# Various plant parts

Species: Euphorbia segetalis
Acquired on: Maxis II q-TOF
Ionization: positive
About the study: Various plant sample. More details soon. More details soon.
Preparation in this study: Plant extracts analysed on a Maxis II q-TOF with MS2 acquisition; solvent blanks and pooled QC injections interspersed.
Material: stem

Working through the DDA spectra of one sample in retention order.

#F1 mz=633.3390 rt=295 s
83.051,359 "C5H7O+"
133.085,154 "C6H13O3+"
239.141,102
249.165,111 "C19H21+"
257.189,125 "C18H25O+"
267.172,318
285.183,184
293.153,123 "C20H21O2+"
295.168,315
311.163,130
313.180,350 "C20H25O3+"
327.228,293
355.187,123
373.199,160
475.235,423 "C26H35O8+"
515.264,1000
516.269,180
617.429,96
Annotation?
The ion is C33H49N2O10+. Another ion of the same compound would help confirm this.

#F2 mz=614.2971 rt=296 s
105.034,1000 "C7H5O+"
161.095,190 "C11H13O+"
215.141,135 "C15H19O+"
225.128,220 "C16H17O+"
229.157,193 "C16H21O+"
253.156,145 "C18H21O+"
267.173,631 "C19H23O+"
285.185,345 "C19H25O2+"
295.167,751 "C20H23O2+"
297.181,193
313.180,745 "C20H25O3+"
314.183,185
331.193,227
355.188,153 "C22H27O4+"
475.232,588 "C26H35O8+"
476.234,157
537.250,907 "C31H37O8+ (C2H7NO2 lost)"
538.249,234 "C30H36NO8+ (C3H8O2 lost)"
What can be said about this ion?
The ion is C33H44NO10+. Likely class: Prenol lipids.

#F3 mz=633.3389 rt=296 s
83.051,359 "C5H7O+"
133.087,111 "C6H13O3+"
229.159,73 "C16H21O+"
257.188,124
267.172,323
285.182,154
291.230,72
293.153,68
295.167,319
313.179,319
327.230,98
355.185,99 "C17H27N2O6+"
373.198,109
475.232,512
476.233,74
515.263,1000
516.267,171
617.424,83
Which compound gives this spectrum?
The ion is C33H49N2O10+. Another ion of the same compound would help confirm this.

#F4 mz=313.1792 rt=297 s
173.094,121 "C12H13O+"
187.111,151 "C13H15O+"
197.096,113 "C14H13O+"
199.109,132
211.109,219 "C15H15O+"
225.128,283 "C16H17O+ (C4H8O2 lost)"
227.106,150 "C15H15O2+ (C5H10O lost)"
239.105,118 "C16H15O2+ (C4H10O lost)"
251.143,128 "C18H19O+ (C2H6O2 lost)"
253.126,107
253.154,181
257.112,162
267.171,262 "C19H23O+ (CH2O2 lost)"
277.156,129 "C20H21O+ (2 H2O lost)"
285.183,135 "C19H25O2+ (CO lost)"
295.166,1000 "C20H23O2+ (H2O lost)"
296.173,173
313.179,716 "C20H25O3+ precursor"
Best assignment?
The ion is C20H25O3+. May be an in-source fragment.

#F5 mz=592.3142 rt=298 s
83.052,333
161.096,106 "C11H13O+"
229.157,104 "C16H21O+"
249.163,99 "C19H21+"
257.189,118 "C18H25O+"
267.174,378 "C19H23O+"
277.157,109 "C20H21O+"
285.184,206 "C19H25O2+"
295.169,397 "C20H23O2+"
296.171,91
313.179,457 "C20H25O3+"
314.182,105
355.189,132 "C22H27O4+"
373.200,166 "C22H29O5+"
475.234,706 "C26H35O8+"
476.236,188
515.266,1000 "C29H39O8+ (C2H7NO2 lost)"
516.268,255
Which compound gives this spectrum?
C31H46NO10+; most likely C31H42O10 as [M+NH4]+. No structure assigned.

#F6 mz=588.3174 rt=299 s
83.051,369
197.095,104 "C14H13O+"
227.106,147 "C15H15O2+"
237.163,101 "C18H21+"
247.147,158 "C19H19+"
263.141,113 "C19H19O+"
265.158,409 "C19H21O+"
275.142,189 "C20H19O+"
283.168,194 "C19H23O2+"
293.153,992 "C20H21O2+"
294.156,211
311.164,1000 "C20H23O3+"
312.167,219
353.174,184 "C22H25O4+"
393.205,361 "C25H29O4+"
394.209,99
411.216,176 "C25H31O5+"
511.267,110 "C30H39O7+ (C2H7NO2 lost)"
Best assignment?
The ion is C32H46NO9+. Another ion of the same compound would help confirm this.

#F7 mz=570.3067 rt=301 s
105.035,583 "C7H5O+"
106.039,48
177.090,182 "C11H13O2+"
253.157,50 "C18H21O+"
257.154,58 "C17H21O2+"
267.174,95 "C19H23O+"
271.168,152 "C18H23O2+"
285.184,220 "C19H25O2+"
286.188,56
295.167,146 "C20H23O2+"
303.192,57 "C19H27O3+"
313.179,772 "C20H25O3+"
314.183,159
331.190,1000 "C20H27O4+"
332.191,226
435.217,150 "C27H31O5+"
453.227,592 "C27H33O6+"
454.230,165
Best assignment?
C32H44NO8+; most likely C32H40O8 as [M+NH4]+. No structure assigned.

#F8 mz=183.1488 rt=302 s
72.084,464
156.138,1000 "C9H18NO+ (HCN lost)"
156.168,50
157.140,142
183.148,392 "C10H19N2O+ precursor"
Identity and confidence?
C10H19N2O+; most likely C10H18N2O as [M+H]+. No structure assigned.
Possible structures (probability): N-(1-cyano-2-methylpropyl)-3-methylbutanamide, CC(C)CC(=O)NC(C#N)C(C)C as [M+H]+ 0.08 | Valrocemide, CCCC(CCC)C(=O)NCC(N)=O as [M+H-H2O]+ 0.04 | N-(1-cyano-2-methylpropyl)-2,2-dimethylpropanamide, CC(C)C(C#N)NC(=O)C(C)(C)C as [M+H]+ 0.04 | other 0.84

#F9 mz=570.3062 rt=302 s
105.034,451 "C7H5O+"
177.090,137 "C11H13O2+"
253.157,41 "C18H21O+"
257.153,46 "C17H21O2+"
267.173,82 "C19H23O+"
271.169,109 "C18H23O2+"
285.184,226 "C19H25O2+"
286.188,48
295.168,137 "C20H23O2+"
303.194,59 "C19H27O3+"
313.179,722 "C20H25O3+"
314.182,154
331.190,1000 "C20H27O4+"
332.192,224
435.215,145 "C27H31O5+"
436.218,46
453.227,599 "C27H33O6+"
454.230,193
Annotation?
C32H44NO8+; most likely C32H40O8 as [M+NH4]+. No structure assigned.

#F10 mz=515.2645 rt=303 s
83.050,281 "C5H7O+"
151.110,204 "C10H15O+"
201.125,99 "C14H17O+"
229.158,117 "C16H21O+"
239.144,100 "C17H19O+"
249.165,101 "C19H21+"
257.120,116 "C9H21O8+"
267.174,482 "C19H23O+"
268.180,115
277.157,179 "C20H21O+"
283.162,139
285.183,266 "C19H25O2+"
295.169,1000 "C20H23O2+"
296.173,201
297.180,102
313.179,681 "C20H25O3+"
314.185,165
515.260,310 "C29H39O8+ precursor"
Which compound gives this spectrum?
The ion is C29H39O8+.

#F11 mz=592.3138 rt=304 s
83.051,427
161.096,182 "C11H13O+"
229.158,113 "C16H21O+"
239.142,118 "C17H19O+"
249.163,110 "C19H21+"
267.174,395 "C19H23O+"
277.158,130 "C20H21O+"
285.185,229 "C19H25O2+"
295.169,473 "C20H23O2+"
296.171,115
313.179,498 "C20H25O3+"
355.190,167 "C22H27O4+"
373.200,169 "C22H29O5+"
415.212,107 "C24H31O6+"
475.234,797 "C26H35O8+"
476.235,207
515.266,1000 "C29H39O8+ (C2H7NO2 lost)"
516.268,285
Best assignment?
C31H46NO10+; most likely C31H42O10 as [M+NH4]+. No structure assigned.

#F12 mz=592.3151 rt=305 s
83.052,251
161.096,112 "C11H13O+"
229.158,78 "C16H21O+"
267.174,284 "C19H23O+"
277.157,100 "C20H21O+"
285.184,169 "C19H25O2+"
295.169,369 "C20H23O2+"
296.172,82
313.180,387 "C20H25O3+"
314.183,90
331.189,79 "C20H27O4+"
355.190,127 "C22H27O4+"
373.200,132 "C22H29O5+"
415.211,92 "C24H31O6+"
475.234,799 "C26H35O8+"
476.236,175
515.266,1000 "C29H39O8+ (C2H7NO2 lost)"
516.268,245
Identity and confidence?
C31H46NO10+; most likely C31H42O10 as [M+NH4]+. No structure assigned.

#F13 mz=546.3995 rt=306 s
89.061,303
121.066,75 "C8H9O+"
133.086,571
147.082,63 "C10H11O+"
165.089,165 "C10H13O2+"
177.113,402
209.117,169 "C12H17O3+"
221.136,103
247.203,118 "C17H27O+"
291.232,284 "C19H31O2+"
315.179,64 "C16H27O6+"
335.255,133
403.230,454 "C20H35O8+"
404.247,72
529.373,980 "C29H53O8+ (NH3 lost)"
530.375,361
531.371,71
546.400,1000 "C29H56NO8+ precursor"
What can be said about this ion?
C29H56NO8+; most likely C29H52O8 as [M+NH4]+. No structure assigned. Likely class: Benzene and substituted derivatives.
Possible structures for C29H52O8 [M+NH4]+ (probability): CCCCCCC(C)(C)c1ccc(OCCOCCOCCOCCOCCOCCOCCO)cc1 0.15 | CCCCCCCCCc1ccc(OCCOCCOCCOCCOCCOCCOCCO)cc1 0.15 | CCC(C)CCC(CC)c1ccc(OCCOCCOCCOCCOCCOCCOCCO)cc1 0.05 | CC(C)CCCCCCc1ccc(OCCOCCOCCOCCOCCOCCOCCO)cc1 0.04 | other 0.61

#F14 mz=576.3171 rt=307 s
83.051,73
161.097,61 "C11H13O+"
223.117,74 "C9H19O6+"
225.126,62 "C16H17O+"
227.106,101 "C15H15O2+"
237.168,70 "C11H25O5+"
251.142,59 "C18H19O+"
265.157,198 "C19H21O+"
275.139,184
283.169,127 "C19H23O2+"
293.152,459 "C20H21O2+"
294.158,120
295.167,100 "C20H23O2+"
311.163,1000 "C20H23O3+"
312.167,269
313.173,65
399.220,59 "C24H31O5+"
499.266,66 "C29H39O7+ (C2H7NO2 lost)"
What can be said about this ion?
C31H46NO9+; most likely C31H42O9 as [M+NH4]+. No structure assigned. Likely class: Prenol lipids.

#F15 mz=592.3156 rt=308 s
83.051,427
161.096,191 "C11H13O+"
229.158,111 "C16H21O+"
239.142,113 "C17H19O+"
267.174,408 "C19H23O+"
277.157,135 "C20H21O+"
285.184,239 "C19H25O2+"
295.169,483 "C20H23O2+"
313.180,521 "C20H25O3+"
314.183,115
331.189,111 "C20H27O4+"
355.190,172 "C22H27O4+"
373.200,165 "C22H29O5+"
415.212,113 "C24H31O6+"
475.234,851 "C26H35O8+"
476.237,190
515.266,1000 "C29H39O8+ (C2H7NO2 lost)"
516.269,253
Which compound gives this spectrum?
C31H46NO10+; most likely C31H42O10 as [M+NH4]+. No structure assigned.

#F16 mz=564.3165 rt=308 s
71.090,233
99.081,138 "C6H11O+"
241.122,218 "C16H17O2+"
255.136,224 "C17H19O2+"
265.158,164 "C19H21O+"
283.170,406 "C19H23O2+"
284.178,137
291.123,192 "C16H19O5+"
311.163,600 "C20H23O3+"
329.172,530 "C20H25O4+"
330.175,138
371.183,126 "C22H27O5+"
431.207,1000 "C24H31O7+"
432.211,263
433.210,133
487.268,904 "C28H39O7+ (C2H7NO2 lost)"
488.269,354
503.242,180
Identity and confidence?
C30H46NO9+; most likely C30H42O9 as [M+NH4]+. No structure assigned. Likely class: Prenol lipids.

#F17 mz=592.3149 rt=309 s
83.051,651
161.096,257 "C11H13O+"
229.158,146 "C16H21O+"
249.163,145 "C19H21+"
267.174,549 "C19H23O+"
277.158,179 "C20H21O+"
285.184,318 "C19H25O2+"
295.169,695 "C20H23O2+"
296.171,147
313.179,717 "C20H25O3+"
314.181,151
331.190,141 "C20H27O4+"
355.191,219 "C22H27O4+"
373.201,237 "C22H29O5+"
475.234,886 "C26H35O8+"
476.236,261
515.266,1000 "C29H39O8+ (C2H7NO2 lost)"
516.269,320
Which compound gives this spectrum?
C31H46NO10+; most likely C31H42O10 as [M+NH4]+. No structure assigned.

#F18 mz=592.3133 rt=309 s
83.051,442
161.096,180 "C11H13O+"
229.158,132 "C16H21O+"
249.163,135 "C19H21+"
267.173,535 "C19H23O+"
277.157,161 "C20H21O+"
285.184,267 "C19H25O2+"
295.169,606 "C20H23O2+"
313.179,635 "C20H25O3+"
314.182,122
331.191,123 "C20H27O4+"
355.189,181 "C22H27O4+"
373.200,206 "C22H29O5+"
415.211,138 "C24H31O6+"
475.233,870 "C26H35O8+"
476.236,269
515.265,1000 "C29H39O8+ (C2H7NO2 lost)"
516.268,336
What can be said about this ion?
C31H46NO10+; most likely C31H42O10 as [M+NH4]+. No structure assigned.

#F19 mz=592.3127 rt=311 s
83.051,521
161.096,230 "C11H13O+"
225.125,148 "C16H17O+"
229.157,186 "C16H21O+"
239.144,148 "C17H19O+"
249.163,157 "C19H21+"
267.173,613 "C19H23O+"
285.183,377 "C19H25O2+"
295.168,701 "C20H23O2+"
313.179,829 "C20H25O3+"
355.190,200 "C22H27O4+"
373.200,256 "C22H29O5+"
415.210,168 "C24H31O6+"
475.234,1000 "C26H35O8+"
476.235,235
515.264,889 "C29H39O8+ (C2H7NO2 lost)"
516.268,308
517.280,199 "C29H41O8+ (C2H5NO2 lost)"
What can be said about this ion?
C31H46NO10+; most likely C31H42O10 as [M+NH4]+. No structure assigned.

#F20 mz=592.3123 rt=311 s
83.051,448
161.095,188 "C11H13O+"
225.125,157 "C16H17O+"
239.142,148 "C17H19O+"
249.161,169 "C19H21+"
267.174,668 "C19H23O+"
277.158,246 "C20H21O+"
285.183,341 "C19H25O2+"
295.168,701 "C20H23O2+"
313.179,812 "C20H25O3+"
355.189,209 "C22H27O4+"
373.201,266 "C22H29O5+"
415.209,203 "C24H31O6+"
475.232,1000 "C26H35O8+"
476.235,235
515.263,667 "C29H39O8+ (C2H7NO2 lost)"
516.267,194
517.279,266 "C29H41O8+ (C2H5NO2 lost)"
Annotation?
C31H46NO10+; most likely C31H42O10 as [M+NH4]+. No structure assigned.

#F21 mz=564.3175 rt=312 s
71.088,114
99.081,159 "C6H11O+"
213.128,131 "C15H17O+"
241.118,108
283.165,325 "C19H23O2+"
284.171,112
291.122,116 "C16H19O5+"
301.176,101 "C19H25O3+"
311.163,547 "C20H23O3+"
312.166,91
329.174,387 "C20H25O4+"
371.182,135 "C22H27O5+"
431.205,1000 "C24H31O7+"
432.211,339
487.267,835 "C28H39O7+ (C2H7NO2 lost)"
488.274,323
503.242,579
504.246,150
Annotation?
C30H46NO9+; most likely C30H42O9 as [M+NH4]+. No structure assigned. Likely class: Prenol lipids.

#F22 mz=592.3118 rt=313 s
83.051,360
161.096,225 "C11H13O+"
239.143,159 "C17H19O+"
249.162,176 "C19H21+"
267.173,599 "C19H23O+"
277.156,198 "C20H21O+"
285.183,476 "C19H25O2+"
295.169,740 "C20H23O2+"
313.179,801 "C20H25O3+"
331.190,174 "C20H27O4+"
355.191,209 "C22H27O4+"
373.202,167
415.211,303 "C24H31O6+"
475.232,1000 "C26H35O8+"
476.236,245
515.265,517 "C29H39O8+ (C2H7NO2 lost)"
516.266,168
517.282,412 "C29H41O8+ (C2H5NO2 lost)"
What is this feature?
C31H46NO10+; most likely C31H42O10 as [M+NH4]+. No structure assigned.

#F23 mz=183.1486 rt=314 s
72.084,262
85.065,45 "C5H9O+ (C5H10N2 lost)"
156.138,1000 "C9H18NO+ (HCN lost)"
157.137,77
183.149,304 "C10H19N2O+ precursor"
Which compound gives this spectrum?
C10H19N2O+; most likely C10H18N2O as [M+H]+. No structure assigned.
Possible structures (probability): N-(1-cyano-2-methylpropyl)-3-methylbutanamide, CC(C)CC(=O)NC(C#N)C(C)C as [M+H]+ 0.08 | Valrocemide, CCCC(CCC)C(=O)NCC(N)=O as [M+H-H2O]+ 0.04 | N-(1-cyano-2-methylpropyl)-2,2-dimethylpropanamide, CC(C)C(C#N)NC(=O)C(C)(C)C as [M+H]+ 0.04 | other 0.84

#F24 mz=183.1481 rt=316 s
72.084,339
156.138,1000 "C9H18NO+ (HCN lost)"
157.143,65
183.150,259 "C10H19N2O+ precursor"
What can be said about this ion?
C10H19N2O+; most likely C10H18N2O as [M+H]+. No structure assigned.
Possible structures (probability): N-(1-cyano-2-methylpropyl)-3-methylbutanamide, CC(C)CC(=O)NC(C#N)C(C)C as [M+H]+ 0.08 | Valrocemide, CCCC(CCC)C(=O)NCC(N)=O as [M+H-H2O]+ 0.04 | N-(1-cyano-2-methylpropyl)-2,2-dimethylpropanamide, CC(C)C(C#N)NC(=O)C(C)(C)C as [M+H]+ 0.04 | other 0.84

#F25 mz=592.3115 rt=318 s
83.051,389 "C5H7O+"
161.095,154 "C11H13O+"
239.142,159 "C17H19O+"
249.162,229 "C19H21+"
253.157,155 "C18H21O+"
267.174,692 "C19H23O+"
277.158,165 "C20H21O+"
285.184,363 "C19H25O2+"
295.168,738 "C20H23O2+"
313.179,808 "C20H25O3+"
331.189,194 "C20H27O4+"
355.189,269 "C22H27O4+"
373.199,268 "C22H29O5+"
475.232,1000 "C26H35O8+"
476.234,239
515.264,703 "C29H39O8+ (C2H7NO2 lost)"
516.270,188
517.278,406 "C29H41O8+ (C2H5NO2 lost)"
Which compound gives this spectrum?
C31H46NO10+; most likely C31H42O10 as [M+NH4]+. No structure assigned.

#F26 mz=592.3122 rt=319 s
83.051,379
225.126,168 "C16H17O+"
249.164,159 "C19H21+"
267.173,574 "C19H23O+"
277.157,133 "C20H21O+"
285.183,325 "C19H25O2+"
295.167,655 "C20H23O2+"
313.178,748 "C20H25O3+"
314.180,131
331.188,171 "C20H27O4+"
355.189,250 "C22H27O4+"
373.200,261 "C22H29O5+"
415.211,137 "C24H31O6+"
475.231,1000 "C26H35O8+"
476.236,277
515.264,760 "C29H39O8+ (C2H7NO2 lost)"
516.267,196
517.278,354 "C29H41O8+ (C2H5NO2 lost)"
What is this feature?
C31H46NO10+; most likely C31H42O10 as [M+NH4]+. No structure assigned.

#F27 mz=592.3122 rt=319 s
83.051,408
225.126,167 "C16H17O+"
249.162,195 "C19H21+"
253.157,157 "C18H21O+"
267.172,512 "C19H23O+"
277.157,201 "C20H21O+"
285.183,290 "C19H25O2+"
295.167,719 "C20H23O2+"
296.174,147
313.179,738 "C20H25O3+"
331.189,166 "C20H27O4+"
355.189,191 "C22H27O4+"
373.202,220
475.232,1000 "C26H35O8+"
476.235,226
515.262,709 "C29H39O8+ (C2H7NO2 lost)"
516.267,262
517.278,328 "C29H41O8+ (C2H5NO2 lost)"
Best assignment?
C31H46NO10+; most likely C31H42O10 as [M+NH4]+. No structure assigned.

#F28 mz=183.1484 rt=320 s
72.084,375
85.066,96 "C5H9O+ (C5H10N2 lost)"
156.138,1000 "C9H18NO+ (HCN lost)"
157.139,79
159.969,43
183.149,198 "C10H19N2O+ precursor"
Best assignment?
C10H19N2O+; most likely C10H18N2O as [M+H]+. No structure assigned.
Possible structures (probability): N-(1-cyano-2-methylpropyl)-3-methylbutanamide, CC(C)CC(=O)NC(C#N)C(C)C as [M+H]+ 0.08 | Valrocemide, CCCC(CCC)C(=O)NCC(N)=O as [M+H-H2O]+ 0.04 | N-(1-cyano-2-methylpropyl)-2,2-dimethylpropanamide, CC(C)C(C#N)NC(=O)C(C)(C)C as [M+H]+ 0.04 | other 0.84

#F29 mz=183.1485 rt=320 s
72.084,403
156.138,1000 "C9H18NO+ (HCN lost)"
157.145,52
183.149,435 "C10H19N2O+ precursor"
Annotation?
C10H19N2O+; most likely C10H18N2O as [M+H]+. No structure assigned.
Possible structures (probability): N-(1-cyano-2-methylpropyl)-3-methylbutanamide, CC(C)CC(=O)NC(C#N)C(C)C as [M+H]+ 0.08 | Valrocemide, CCCC(CCC)C(=O)NCC(N)=O as [M+H-H2O]+ 0.04 | N-(1-cyano-2-methylpropyl)-2,2-dimethylpropanamide, CC(C)C(C#N)NC(=O)C(C)(C)C as [M+H]+ 0.04 | other 0.84
